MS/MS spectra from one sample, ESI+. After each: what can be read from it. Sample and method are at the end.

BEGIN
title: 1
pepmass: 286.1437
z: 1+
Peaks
#1 107.049, 100% C7H7O+ hydroxybenzyl
#2 108.053, 4%
#3 115.054, 1% C9H7+
#4 121.065, 2% C8H9O+
#5 137.060, 11% C8H9O2+
#6 143.049, 9% C10H7O+
#7 145.065, 10% C10H9O+
#8 151.075, 3% C9H11O2+
#9 163.075, 3% C10H11O2+
#10 175.075, 28% C11H11O2+
#11 176.080, 2%
#12 209.096, 11% C15H13O+
#13 219.080, 1% C16H11O+
#14 237.091, 20% C16H13O2+
#15 238.096, 2%
#16 244.974, 2%
#17 254.094, 3%
#18 269.117, 34% C17H17O3+
#19 270.120, 4%
#20 286.143, 7% precursor
END
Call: C17H19NO3, seen as [M+H]+. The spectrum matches Coclaurine, COc1cc2c(cc1O)C(Cc1ccc(O)cc1)NCC2 (MSI level 2). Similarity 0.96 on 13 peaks. Observed at 90 s.

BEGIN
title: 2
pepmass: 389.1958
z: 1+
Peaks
#1 57.070, 2%
#2 59.049, 2%
#3 69.034, 6%
#4 273.112, 4% C16H17O4+
#5 287.127, 82% C17H19O4+
#6 288.131, 7%
#7 329.174, 100% C20H25O4+
#8 330.177, 11%
#9 371.185, 3% C22H27O5+
END
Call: C22H28O6, seen as [M+H]+. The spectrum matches 3-(5-hydroxy-2,2,7,8-tetramethyl-6-oxo-7,8-dihydropyrano[3,2-g]chromen-10-yl)hexanoic acid, CC1C(=O)c2c(O)c3c(c(C(CCC)CC(=O)O)c2OC1C)OC(C)(C)C=C3 (MSI level 2). Ambiguous: 3-[(2R,3S)-5-hydroxy-2,3,8,8-tetramethyl-4-oxo-2,3-dihydropyrano[2,3-h]chromen-6-yl]hexanoic acid (CCCC(CC(=O)O)c1c(O)c2c(c3c1OC(C)(C)C=C3)OC(C)C(C)C2=O) fits too. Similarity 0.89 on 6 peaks. Observed at 375 s.

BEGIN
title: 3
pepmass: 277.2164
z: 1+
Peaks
#1 55.055, 24% C4H7+
#2 67.055, 36% C5H7+
#3 69.070, 28% C5H9+
#4 71.086, 21% C5H11+
#5 79.055, 54% C6H7+
#6 81.034, 27% C5H5O+
#7 81.070, 63% C6H9+
#8 83.050, 15% C5H7O+
#9 83.086, 16% C6H11+
#10 91.055, 14% C7H7+
#11 93.070, 100% C7H9+
#12 95.049, 21% C6H7O+
#13 95.086, 38% C7H11+
#14 105.070, 24% C8H9+
#15 107.086, 64% C8H11+
#16 109.101, 24% C8H13+
#17 119.086, 20% C9H11+
#18 121.101, 45% C9H13+
#19 133.101, 27% C10H13+
#20 135.117, 62% C10H15+
#21 147.117, 18% C11H15+
#22 149.133, 22% C11H17+
#23 151.111, 15% C10H15O+
#24 161.132, 20% C12H17+
#25 165.127, 7% C11H17O+
#26 171.116, 6%
#27 179.143, 16% C12H19O+
#28 277.217, 30% precursor
END
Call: C18H30O3, seen as [M+H-H2O]+: FA 18:3;O. Only the carbons, unsaturation and extra oxygens of the chain are known. Observed at 534 s.

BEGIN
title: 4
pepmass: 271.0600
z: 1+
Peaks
#1 95.013, 2% C5H3O2+
#2 197.059, 1% C13H9O2+
#3 201.054, 4% C12H9O3+
#4 225.054, 1% C14H9O3+
#5 229.049, 16% C13H9O4+
#6 230.052, 1%
#7 243.065, 1%
#8 271.060, 100% precursor
END
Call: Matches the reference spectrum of Emodin. Formula C15H10O5, ion [M+H]+, structure Cc1cc(O)c2c(c1)C(=O)c1cc(O)cc(O)c1C2=O. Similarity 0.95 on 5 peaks. Observed at 289 s.

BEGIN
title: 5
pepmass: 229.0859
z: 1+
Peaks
#1 65.087, 2%
#2 91.055, 28% C7H7+ benzyl/tropylium
#3 92.058, 2%
#4 95.049, 4% C6H7O+ (*c1ccc(O)cc1)
#5 107.049, 78% C7H7O+
#6 108.053, 4%
#7 109.028, 3% C6H5O2+ (*c1cc(O)cc(O)c1)
#8 111.044, 8% C6H7O2+ (*c1cc(O)cc(O)c1)
#9 114.092, 3%
#10 119.049, 50% C8H7O+ (*C=Cc1ccc(O)cc1)
#11 120.058, 7%
#12 121.028, 5% C7H5O2+
#13 123.044, 4% C7H7O2+
#14 135.044, 100% C8H7O2+ (*C=Cc1cc(O)cc(O)c1)
#15 136.048, 6%
#16 141.070, 3% C11H9+
#17 145.065, 7% C10H9O+
#18 153.070, 2% C12H9+
#19 155.085, 3% C12H11+
#20 159.080, 3% C11H11O+
#21 165.070, 10% C13H9+
#22 183.080, 17% C13H11O+
#23 187.075, 3% C12H11O2+
#24 193.063, 3%
#25 201.091, 3% C13H13O2+
#26 211.075, 13% C14H11O2+
#27 227.069, 2%
#28 229.086, 48% precursor
END
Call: Neutral formula C14H12O3 ([M+H]+); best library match Resveratrol, SMILES c1c(O)cc(C=Cc2ccc(O)cc2)cc1O. Observed at 115 s.

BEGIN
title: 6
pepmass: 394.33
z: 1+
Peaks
#1 57.071, 1% C4H9+
#2 67.055, 2% C5H7+
#3 69.070, 4% C5H9+
#4 81.070, 5% C6H9+
#5 83.086, 3% C6H11+
#6 85.065, 2% C5H9O+
#7 86.097, 100% C5H12N+
#8 87.100, 2%
#9 93.070, 3% C7H9+
#10 95.086, 8% C7H11+
#11 96.081, 2%
#12 97.101, 1% C7H13+
#13 98.097, 84% C6H12N+
#14 107.086, 2% C8H11+
#15 109.101, 7% C8H13+
#16 119.086, 1% C9H11+
#17 121.101, 4% C9H13+
#18 123.117, 4% C9H15+
#19 132.102, 67% C6H14NO2+
#20 133.104, 2%
#21 135.117, 1% C10H15+
#22 137.132, 2% C10H17+
#23 147.117, 1% C11H15+
#24 149.132, 1% C11H17+
#25 175.148, 3% C13H19+
#26 182.154, 15% C11H20NO+
#27 294.091, 3%
#28 311.117, 49%
END
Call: Tentative: FA 18:2 amide of leucine (C24H43NO3, [M+H]+). The chain is known only by its carbons and double bonds. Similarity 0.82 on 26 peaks. Observed at 369 s.

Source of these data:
Sample origin: Euphorbiaceae
Acquired on: Q-Exactive Plus
Preparation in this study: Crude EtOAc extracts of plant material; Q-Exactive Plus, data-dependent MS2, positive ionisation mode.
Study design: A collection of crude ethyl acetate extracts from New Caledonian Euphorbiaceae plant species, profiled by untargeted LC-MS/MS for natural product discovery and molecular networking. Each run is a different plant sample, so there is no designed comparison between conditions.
Sample metadata: material: plant crude extract; extract: ethyl acetate; setting: New Caledonia; method: Q-Exactive Plus, ddMS2, positive mode
Title: New Caledonian Euphorbiaceae part1
